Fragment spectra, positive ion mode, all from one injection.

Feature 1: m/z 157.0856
97.0646  1.00 C6H9O+ (loss of C2H4O2), 111.0802  0.95 C7H11O+ (loss of CH2O2), 157.0858  0.28 C8H13O3+ (precursor), 139.0754  0.18 C8H11O2+ (loss of H2O),
93.0697  0.14 C7H9+ (loss of CH2O2 + H2O), 95.0853  0.06 C7H11+ (loss of CH2O3), 115.0752  0.05 C6H11O2+ (loss of C2H2O)
Result: Composition C8H13O3+; not identified further. Likely class: Lactones. Estimated probability 1.00. Retention 6.9 min.

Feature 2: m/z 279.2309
81.0699  1.00 C6H9+, 95.0854  0.97 C7H11+, 279.2298  0.74 C18H31O2+ (precursor), 109.1010  0.47 C8H13+,
183.1375  0.37, 121.1008  0.30 C9H13+, 123.1165  0.25 C9H15+, 93.0698  0.22 C7H9+,
135.1162  0.22 C10H15+, 107.0853  0.22 C8H11+, 149.0233  0.20, 261.2204  0.17 C18H29O+ (loss of H2O),
243.2092  0.14 C18H27+ (loss of 2 H2O), 137.1324  0.14 C10H17+
Result: [M+H]+ of FA 18:3, C18H30O2; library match, given at the level the spectrum supports. Double-bond position and branching are not determined. Belongs to fatty acid. Retention 5.8 min.

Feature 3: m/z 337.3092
95.0854  1.00 C7H11+, 97.1010  0.84 C7H13+, 83.0856  0.80 C6H11+, 81.0699  0.75 C6H9+,
109.1011  0.73 C8H13+, 123.1167  0.51 C9H15+, 111.1167  0.46 C8H15+, 113.0595  0.37 C6H9O2+,
291.3042  0.33 C21H39+ (loss of CH2O2), 85.1012  0.31 C6H13+, 301.2875  0.27 C22H37+ (loss of 2 H2O), 137.1322  0.23 C10H17+,
319.2990  0.21 C22H39O+ (loss of H2O), 147.1165  0.20 C11H15+
Result: Composition C22H41O2+; not identified further. Estimated probability 0.99. Retention 6.8 min.

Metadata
Organism: Homo sapiens
Acquired on: Q Exactive
Run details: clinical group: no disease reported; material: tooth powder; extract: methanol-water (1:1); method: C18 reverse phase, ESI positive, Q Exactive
Dataset: phase2 1000 teeth
Keywords: Teeth, Stains
